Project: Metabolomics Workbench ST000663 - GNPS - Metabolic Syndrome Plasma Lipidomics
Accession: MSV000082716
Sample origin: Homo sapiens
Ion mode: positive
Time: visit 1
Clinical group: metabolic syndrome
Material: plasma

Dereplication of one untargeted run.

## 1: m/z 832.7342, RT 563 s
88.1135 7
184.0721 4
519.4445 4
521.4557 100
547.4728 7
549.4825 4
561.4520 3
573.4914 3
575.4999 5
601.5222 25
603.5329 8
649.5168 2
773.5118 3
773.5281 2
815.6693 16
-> [M+NH4]+ of TG 49:3, C52H94O6 (rule-based lipid annotation). Sum composition; the individual chains are not resolved.

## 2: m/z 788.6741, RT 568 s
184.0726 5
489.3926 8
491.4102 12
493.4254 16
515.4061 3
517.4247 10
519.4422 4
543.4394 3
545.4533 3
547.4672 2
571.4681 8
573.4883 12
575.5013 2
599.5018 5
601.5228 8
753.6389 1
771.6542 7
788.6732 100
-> Fragment formulas: 573.4883 C37H65O4+, 493.4254 C31H57O4+, 491.4102 C31H55O4+. triacylglycerol; TG 46:4; C49H86O6; [M+NH4]+.

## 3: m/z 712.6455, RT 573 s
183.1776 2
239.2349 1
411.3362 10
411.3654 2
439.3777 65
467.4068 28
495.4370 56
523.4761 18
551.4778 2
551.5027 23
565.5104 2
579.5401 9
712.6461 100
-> [M+NH4]+ of TG 40:0, C43H82O6 (rule-based lipid annotation). Only the total of carbons and double bonds is known.

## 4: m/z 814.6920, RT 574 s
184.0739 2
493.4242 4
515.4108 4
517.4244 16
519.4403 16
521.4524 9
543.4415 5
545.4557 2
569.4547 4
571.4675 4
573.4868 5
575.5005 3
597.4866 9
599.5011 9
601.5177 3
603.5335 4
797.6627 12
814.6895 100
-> triacylglycerol; TG 48:5; C51H88O6; [M+NH4]+.

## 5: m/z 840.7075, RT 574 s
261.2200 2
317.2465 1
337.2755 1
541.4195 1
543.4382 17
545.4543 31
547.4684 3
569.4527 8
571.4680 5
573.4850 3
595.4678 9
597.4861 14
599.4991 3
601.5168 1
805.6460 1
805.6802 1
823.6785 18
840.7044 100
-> Fragments: 823.6785 C53H91O6+, 597.4861 C39H65O4+, 573.4850 C37H65O4+, 545.4543 C35H61O4+, 543.4382 C35H59O4+, 261.2200 C18H29O+. Lipid: TG 50:6 (C53H90O6, [M+NH4]+). Only the total of carbons and double bonds is known.

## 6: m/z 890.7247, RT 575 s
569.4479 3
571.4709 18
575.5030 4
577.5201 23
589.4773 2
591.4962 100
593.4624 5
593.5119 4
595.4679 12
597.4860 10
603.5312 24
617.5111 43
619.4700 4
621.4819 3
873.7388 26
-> Tentative composition C57H96NO6+.

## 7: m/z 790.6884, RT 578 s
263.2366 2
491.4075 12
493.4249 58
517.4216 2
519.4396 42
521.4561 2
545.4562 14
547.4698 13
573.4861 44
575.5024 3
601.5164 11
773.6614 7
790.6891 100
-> [M+NH4]+ of TG 46:3, C49H88O6 (rule-based lipid annotation).

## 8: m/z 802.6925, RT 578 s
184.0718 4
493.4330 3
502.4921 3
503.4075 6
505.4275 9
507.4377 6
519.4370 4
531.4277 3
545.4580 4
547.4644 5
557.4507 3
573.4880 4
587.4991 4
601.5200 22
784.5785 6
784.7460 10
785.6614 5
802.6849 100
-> [M+NH4]+ of TG 47:4, C50H88O6 (rule-based lipid annotation).

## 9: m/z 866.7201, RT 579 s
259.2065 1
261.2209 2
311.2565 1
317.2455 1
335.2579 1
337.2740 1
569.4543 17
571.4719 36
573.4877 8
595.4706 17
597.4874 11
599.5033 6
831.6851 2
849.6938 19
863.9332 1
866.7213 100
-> triacylglycerol; TG 52:7; C55H92O6; [M+NH4]+.

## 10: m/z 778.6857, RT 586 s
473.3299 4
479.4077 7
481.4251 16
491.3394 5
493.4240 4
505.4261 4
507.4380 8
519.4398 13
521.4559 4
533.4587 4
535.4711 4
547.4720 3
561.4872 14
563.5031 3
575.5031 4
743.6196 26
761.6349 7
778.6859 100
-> Main product ions: 561.4872 C36H65O4+, 519.4398 C33H59O4+, 481.4251 C30H57O4+. Level 3: TG 45:2 | C48H88O6 | [M+NH4]+.

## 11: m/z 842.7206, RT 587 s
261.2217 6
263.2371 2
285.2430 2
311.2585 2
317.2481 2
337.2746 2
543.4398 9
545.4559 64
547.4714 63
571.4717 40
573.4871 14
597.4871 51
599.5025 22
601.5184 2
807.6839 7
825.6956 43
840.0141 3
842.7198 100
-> triacylglycerol; TG 50:5; C53H92O6; [M+NH4]+.

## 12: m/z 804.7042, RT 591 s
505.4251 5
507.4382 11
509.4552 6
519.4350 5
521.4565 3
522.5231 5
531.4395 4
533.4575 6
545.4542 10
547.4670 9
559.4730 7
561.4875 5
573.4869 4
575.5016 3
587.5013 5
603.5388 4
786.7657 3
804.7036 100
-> Peaks explained: 559.4730 C36H63O4+, 545.4542 C35H61O4+, 533.4575 C34H61O4+, 522.5231 C34H68NO2+, 509.4552 C32H61O4+, 507.4382 C32H59O4+. Ion formula C50H94NO6+; adduct and structure open. Class: Glycerolipids.

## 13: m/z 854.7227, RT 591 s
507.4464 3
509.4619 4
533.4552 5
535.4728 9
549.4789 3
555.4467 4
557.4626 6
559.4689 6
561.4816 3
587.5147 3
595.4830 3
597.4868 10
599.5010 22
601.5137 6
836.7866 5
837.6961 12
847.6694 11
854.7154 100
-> Precursor ion composition C54H96NO6+; no structure assigned.

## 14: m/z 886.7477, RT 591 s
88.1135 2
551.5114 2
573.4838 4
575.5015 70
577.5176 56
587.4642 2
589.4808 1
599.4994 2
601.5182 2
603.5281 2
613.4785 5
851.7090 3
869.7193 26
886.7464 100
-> Tentative composition C55H100NO7+.

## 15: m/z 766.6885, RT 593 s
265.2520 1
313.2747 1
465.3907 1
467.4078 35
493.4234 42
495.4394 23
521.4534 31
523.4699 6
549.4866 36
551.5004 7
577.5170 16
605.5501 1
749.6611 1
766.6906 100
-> Peaks explained: 549.4866 C35H65O4+, 493.4234 C31H57O4+. [M+NH4]+ of TG 44:1, C47H88O6 (rule-based lipid annotation). Only the total of carbons and double bonds is known.

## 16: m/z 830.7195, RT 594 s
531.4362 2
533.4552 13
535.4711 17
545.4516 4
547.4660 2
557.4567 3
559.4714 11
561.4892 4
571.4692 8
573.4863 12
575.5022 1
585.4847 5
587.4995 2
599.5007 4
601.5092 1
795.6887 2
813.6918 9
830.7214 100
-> Main product ions: 813.6918 C52H93O6+, 573.4863 C37H65O4+, 571.4692 C37H63O4+, 559.4714 C36H63O4+, 535.4711 C34H63O4+, 533.4552 C34H61O4+. triacylglycerol; TG 49:4; C52H92O6; [M+NH4]+. Only the total of carbons and double bonds is known.

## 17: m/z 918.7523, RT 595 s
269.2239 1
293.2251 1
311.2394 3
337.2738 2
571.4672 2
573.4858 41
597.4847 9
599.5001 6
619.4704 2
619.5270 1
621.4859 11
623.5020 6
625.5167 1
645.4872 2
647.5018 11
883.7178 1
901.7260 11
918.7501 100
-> triacylglycerol; TG 56:9; C59H96O6; [M+NH4]+. Sum composition; the individual chains are not resolved.

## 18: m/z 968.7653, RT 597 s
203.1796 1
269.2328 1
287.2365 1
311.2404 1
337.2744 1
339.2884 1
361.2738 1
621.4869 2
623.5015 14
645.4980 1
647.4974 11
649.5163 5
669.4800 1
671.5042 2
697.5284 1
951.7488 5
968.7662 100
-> Level 3: TG 60:12 | C63H98O6 | [M+NH4]+. Sum composition; the individual chains are not resolved.

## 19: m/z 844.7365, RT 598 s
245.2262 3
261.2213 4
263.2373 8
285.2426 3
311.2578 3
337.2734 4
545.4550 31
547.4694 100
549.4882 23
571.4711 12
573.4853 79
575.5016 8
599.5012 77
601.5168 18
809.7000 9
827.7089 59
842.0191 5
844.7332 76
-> Assigned ions: 599.5012 C39H67O4+, 573.4853 C37H65O4+, 547.4694 C35H63O4+. Level 3: TG 50:4 | C53H94O6 | [M+NH4]+. Only the total of carbons and double bonds is known.

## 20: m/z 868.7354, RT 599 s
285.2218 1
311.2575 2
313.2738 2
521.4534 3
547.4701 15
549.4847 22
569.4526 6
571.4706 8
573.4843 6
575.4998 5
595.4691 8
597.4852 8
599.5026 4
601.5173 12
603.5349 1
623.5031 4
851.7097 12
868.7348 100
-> triacylglycerol; TG 52:6; C55H94O6; [M+NH4]+.
